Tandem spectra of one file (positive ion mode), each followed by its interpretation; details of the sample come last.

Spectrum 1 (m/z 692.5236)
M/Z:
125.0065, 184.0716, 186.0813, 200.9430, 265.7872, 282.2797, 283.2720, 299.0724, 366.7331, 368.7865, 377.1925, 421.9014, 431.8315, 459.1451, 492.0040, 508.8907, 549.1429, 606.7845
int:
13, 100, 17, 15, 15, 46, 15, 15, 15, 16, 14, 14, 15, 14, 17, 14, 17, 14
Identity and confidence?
phosphatidylcholine; PC 29:0; C37H74NO8P; [M+H]+. RT 12.9 min.
Peak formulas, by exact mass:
- m/z 282.2797 C18H36NO+
- m/z 184.0716 C5H15NO4P+

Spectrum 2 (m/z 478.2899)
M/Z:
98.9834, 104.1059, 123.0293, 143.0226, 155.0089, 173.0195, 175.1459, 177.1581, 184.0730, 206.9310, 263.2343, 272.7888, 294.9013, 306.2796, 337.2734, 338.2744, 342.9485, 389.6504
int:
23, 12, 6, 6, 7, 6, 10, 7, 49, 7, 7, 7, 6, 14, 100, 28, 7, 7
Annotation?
The ion is C23H45NO7P+. Class: Glycerophospholipids. RT 8.4 min.
Peak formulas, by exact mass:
- m/z 337.2734 C21H37O3+
- m/z 306.2796 C20H36NO+
- m/z 263.2343 C18H31O+
- m/z 184.0730 C5H15NO4P+
- m/z 173.0195 C3H10O6P+
- m/z 155.0089 C3H8O5P+
- m/z 104.1059 C5H14NO+
- m/z 98.9834 H4O4P+

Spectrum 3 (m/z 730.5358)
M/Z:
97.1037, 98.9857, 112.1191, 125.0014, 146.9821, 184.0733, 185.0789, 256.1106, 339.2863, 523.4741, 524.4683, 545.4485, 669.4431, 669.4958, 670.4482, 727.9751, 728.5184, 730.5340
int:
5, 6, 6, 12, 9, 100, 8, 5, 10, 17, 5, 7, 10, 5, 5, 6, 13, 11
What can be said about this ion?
Ion C40H77NO8P+, likely [M+H]+ of C40H76NO8P; structure open. Class: Glycerophospholipids. RT 13.1 min.
Peak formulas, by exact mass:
- m/z 730.5340 C40H77NO8P+ precursor
- m/z 339.2863 C21H39O3+
- m/z 256.1106 C19H14N+
- m/z 184.0733 C5H15NO4P+

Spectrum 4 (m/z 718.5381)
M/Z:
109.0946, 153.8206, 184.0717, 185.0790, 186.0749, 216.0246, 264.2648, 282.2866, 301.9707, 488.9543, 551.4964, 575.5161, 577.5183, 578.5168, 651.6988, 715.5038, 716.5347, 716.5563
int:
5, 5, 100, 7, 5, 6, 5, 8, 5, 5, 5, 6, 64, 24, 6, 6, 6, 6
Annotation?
The ion is C39H77NO8P+. Class: Glycerophospholipids. RT 13.6 min.
Peak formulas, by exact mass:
- m/z 577.5183 C37H69O4+
- m/z 216.0246 C4H11NO7P+
- m/z 185.0790 C9H13O4+
- m/z 184.0717 C5H15NO4P+

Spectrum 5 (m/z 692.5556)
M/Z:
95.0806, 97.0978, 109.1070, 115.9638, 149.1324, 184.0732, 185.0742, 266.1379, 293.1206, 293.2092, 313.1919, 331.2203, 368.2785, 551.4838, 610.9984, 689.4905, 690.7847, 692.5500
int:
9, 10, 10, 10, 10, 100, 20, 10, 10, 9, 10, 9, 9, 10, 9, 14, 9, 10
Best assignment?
ether phosphatidylcholine; PC O-30:0; C38H78NO7P; [M+H]+. RT 13.6 min.
Peak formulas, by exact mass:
- m/z 692.5500 C38H79NO7P+ precursor
- m/z 368.2785 C21H38NO4+
- m/z 293.2092 C18H29O3+
- m/z 266.1379 C14H20NO4+
- m/z 184.0732 C5H15NO4P+
- m/z 149.1324 C11H17+

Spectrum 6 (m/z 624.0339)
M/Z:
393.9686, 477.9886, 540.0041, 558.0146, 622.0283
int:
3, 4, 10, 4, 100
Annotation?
No annotation. RT 7.6 min.

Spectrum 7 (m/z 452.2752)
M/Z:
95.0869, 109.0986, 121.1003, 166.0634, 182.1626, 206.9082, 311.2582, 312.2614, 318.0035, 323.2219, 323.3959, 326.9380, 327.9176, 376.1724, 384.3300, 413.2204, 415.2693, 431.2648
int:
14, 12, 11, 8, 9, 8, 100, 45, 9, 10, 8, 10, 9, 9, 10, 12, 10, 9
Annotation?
lysophosphatidylethanolamine; LPE 16:1; C21H42NO7P; [M+H]+. Double-bond position and branching are not determined. RT 8.0 min.
Peak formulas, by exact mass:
- m/z 323.2219 C19H31O4+
- m/z 311.2582 C19H35O3+
- m/z 121.1003 C9H13+

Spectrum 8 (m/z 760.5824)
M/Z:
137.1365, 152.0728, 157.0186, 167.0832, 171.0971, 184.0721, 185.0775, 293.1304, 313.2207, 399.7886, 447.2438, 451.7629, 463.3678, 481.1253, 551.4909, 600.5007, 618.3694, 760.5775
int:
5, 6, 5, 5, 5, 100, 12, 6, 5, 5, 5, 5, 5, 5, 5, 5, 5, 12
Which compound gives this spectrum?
[M+H]+ of PC 34:1, C42H82NO8P. RT 11.8 min.
Peak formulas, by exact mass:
- m/z 760.5775 C42H83NO8P+ precursor
- m/z 184.0721 C5H15NO4P+
- m/z 167.0832 C6H16O3P+

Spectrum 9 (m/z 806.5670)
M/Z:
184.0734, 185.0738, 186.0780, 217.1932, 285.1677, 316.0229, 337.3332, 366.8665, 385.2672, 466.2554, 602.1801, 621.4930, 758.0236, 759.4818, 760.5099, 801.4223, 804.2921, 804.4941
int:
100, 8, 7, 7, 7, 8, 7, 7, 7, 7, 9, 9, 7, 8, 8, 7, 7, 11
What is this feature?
Level 3: PC 38:6 | C46H80NO8P | [M+H]+. RT 13.2 min.
Peak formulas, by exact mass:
- m/z 466.2554 C21H41NO8P+
- m/z 385.2672 C18H42O6P+
- m/z 285.1677 C15H25O5+
- m/z 217.1932 C16H25+

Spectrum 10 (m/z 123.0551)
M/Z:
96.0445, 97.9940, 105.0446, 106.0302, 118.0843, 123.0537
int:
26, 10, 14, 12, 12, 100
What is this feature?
Ion C6H7N2O+, likely [M+H]+ of C6H6N2O; structure open. RT 0.4 min.
Chance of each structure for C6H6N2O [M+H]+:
- Nicotinamide, NC(=O)c1cccnc1 (27%)
- Picolinamide, NC(=O)c1ccccn1 (6%)
- none of these (67%)
Peak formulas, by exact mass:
- m/z 123.0537 C6H7N2O+ precursor
- m/z 105.0446 C6H5N2+
- m/z 96.0445 C5H6NO+

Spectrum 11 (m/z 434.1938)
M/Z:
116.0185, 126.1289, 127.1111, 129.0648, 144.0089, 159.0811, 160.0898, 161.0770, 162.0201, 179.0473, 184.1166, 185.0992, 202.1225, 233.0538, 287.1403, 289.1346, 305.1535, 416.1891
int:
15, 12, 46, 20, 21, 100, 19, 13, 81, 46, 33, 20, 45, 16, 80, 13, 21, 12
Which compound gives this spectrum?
Ion C18H32N3O7S+, likely [M+H]+ of C18H31N3O7S; structure open. Class: Carboxylic acids and derivatives. RT 4.3 min.
Chance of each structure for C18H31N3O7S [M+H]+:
- CCCCCC(=O)CCSCC(NC(=O)CCC(N)C(=O)O)C(=O)NCC(=O)O (in silico) (21%)
- none of these (79%)
Peak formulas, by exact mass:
- m/z 289.1346 C16H21N2OS+
- m/z 287.1403 C13H23N2O3S+
- m/z 233.0538 C11H9N2O4+
- m/z 202.1225 C13H16NO+
- m/z 185.0992 C10H17OS+
- m/z 160.0898 C6H14N3S+
- m/z 129.0648 C5H9N2O2+
- m/z 127.1111 C8H15O+

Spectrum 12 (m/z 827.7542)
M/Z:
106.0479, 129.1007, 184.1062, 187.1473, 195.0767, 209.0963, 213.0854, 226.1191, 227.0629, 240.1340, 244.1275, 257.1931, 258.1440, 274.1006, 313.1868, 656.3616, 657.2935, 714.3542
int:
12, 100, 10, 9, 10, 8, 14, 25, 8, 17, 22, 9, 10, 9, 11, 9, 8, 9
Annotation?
Not annotated. RT 3.9 min.

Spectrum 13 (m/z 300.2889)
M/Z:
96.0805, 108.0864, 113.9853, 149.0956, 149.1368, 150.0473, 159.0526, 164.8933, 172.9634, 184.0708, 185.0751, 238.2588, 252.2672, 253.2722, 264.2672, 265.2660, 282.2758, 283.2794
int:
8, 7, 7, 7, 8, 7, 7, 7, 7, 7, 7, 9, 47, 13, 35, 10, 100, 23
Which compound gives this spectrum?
The ion is C18H38NO2+. RT 8.2 min.
Peak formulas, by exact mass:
- m/z 282.2758 C18H36NO+
- m/z 264.2672 C18H34N+
- m/z 252.2672 C17H34N+
- m/z 96.0805 C6H10N+

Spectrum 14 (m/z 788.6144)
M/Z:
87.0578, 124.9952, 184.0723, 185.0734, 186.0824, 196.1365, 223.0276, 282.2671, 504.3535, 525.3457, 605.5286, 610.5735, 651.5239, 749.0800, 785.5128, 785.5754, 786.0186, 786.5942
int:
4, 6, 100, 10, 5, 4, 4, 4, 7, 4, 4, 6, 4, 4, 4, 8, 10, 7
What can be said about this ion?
PC 36:1, C44H86NO8P, [M+H]+; phosphatidylcholine by its class-specific fragments. RT 13.4 min.
Peak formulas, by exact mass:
- m/z 610.5735 C38H76NO4+
- m/z 184.0723 C5H15NO4P+

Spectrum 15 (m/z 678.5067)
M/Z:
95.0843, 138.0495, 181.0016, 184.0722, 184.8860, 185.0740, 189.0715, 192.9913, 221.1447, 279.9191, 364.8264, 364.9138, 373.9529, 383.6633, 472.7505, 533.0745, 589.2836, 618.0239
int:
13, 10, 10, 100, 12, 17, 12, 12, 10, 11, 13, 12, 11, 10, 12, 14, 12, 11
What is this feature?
Fragments are those of a phosphatidylcholine. Mass fits PC 28:0, C36H72NO8P, as [M+H]+. RT 12.6 min.
Peak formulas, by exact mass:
- m/z 184.0722 C5H15NO4P+
- m/z 95.0843 C7H11+

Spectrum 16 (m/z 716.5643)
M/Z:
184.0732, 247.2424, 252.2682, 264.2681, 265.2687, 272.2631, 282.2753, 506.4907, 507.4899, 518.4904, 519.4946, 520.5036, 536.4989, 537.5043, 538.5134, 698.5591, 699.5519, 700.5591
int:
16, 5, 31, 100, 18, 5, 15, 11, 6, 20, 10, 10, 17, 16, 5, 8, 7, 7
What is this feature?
Ion C40H78NO9+, likely [M+H]+ of C40H77NO9; structure open. Class: Sphingolipids. RT 12.7 min.
Peak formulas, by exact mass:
- m/z 538.5134 C34H68NO3+
- m/z 537.5043 C38H65O+
- m/z 536.4989 C34H66NO3+
- m/z 520.5036 C34H66NO2+
- m/z 518.4904 C34H64NO2+
- m/z 507.4899 C37H63+
- m/z 506.4907 C33H64NO2+
- m/z 264.2681 C18H34N+
- m/z 252.2682 C17H34N+
- m/z 247.2424 C18H31+
- m/z 184.0732 C9H12O4+•

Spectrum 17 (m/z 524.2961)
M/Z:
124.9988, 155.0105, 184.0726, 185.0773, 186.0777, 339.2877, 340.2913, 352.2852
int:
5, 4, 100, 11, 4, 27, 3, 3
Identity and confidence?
[M+H]+ of LPS 18:1, C24H46NO9P. RT 8.8 min.
Peak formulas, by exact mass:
- m/z 339.2877 C21H39O3+
- m/z 184.0726 C5H15NO4P+
- m/z 155.0105 C3H8O5P+
- m/z 124.9988 C2H6O4P+

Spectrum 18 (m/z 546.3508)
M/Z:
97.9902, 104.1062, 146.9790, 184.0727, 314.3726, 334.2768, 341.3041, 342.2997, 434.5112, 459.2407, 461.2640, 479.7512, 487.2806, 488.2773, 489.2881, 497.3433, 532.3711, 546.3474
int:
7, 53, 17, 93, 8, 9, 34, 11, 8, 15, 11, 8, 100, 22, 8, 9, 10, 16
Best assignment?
The ion is C26H54NNaO7P+. Class: Glycerophospholipids. RT 9.6 min.
Peak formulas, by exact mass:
- m/z 546.3474 C26H54NNaO7P+ precursor
- m/z 487.2806 C23H45NaO7P+
- m/z 342.2997 C20H40NO3+
- m/z 341.3041 C21H41O3+
- m/z 104.1062 C5H14NO+

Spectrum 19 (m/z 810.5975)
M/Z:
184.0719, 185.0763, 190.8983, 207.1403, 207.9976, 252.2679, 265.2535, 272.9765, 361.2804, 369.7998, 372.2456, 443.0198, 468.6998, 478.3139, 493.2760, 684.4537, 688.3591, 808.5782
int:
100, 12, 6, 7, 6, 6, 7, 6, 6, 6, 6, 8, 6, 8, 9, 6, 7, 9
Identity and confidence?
phosphatidylcholine; PC 38:4; C46H84NO8P; [M+H]+. RT 13.9 min.
Peak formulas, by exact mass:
- m/z 684.4537 C37H67NO8P+
- m/z 272.9765 C9H6O8P+
- m/z 252.2679 C17H34N+
- m/z 184.0719 C5H15NO4P+

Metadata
Organism: Mus musculus
Acquired on: maXis
Preparation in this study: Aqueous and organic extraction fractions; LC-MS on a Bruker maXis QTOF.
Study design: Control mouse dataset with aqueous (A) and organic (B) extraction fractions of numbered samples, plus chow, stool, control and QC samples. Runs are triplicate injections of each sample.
Sample: extract: aqueous
Study: Mouse dataset
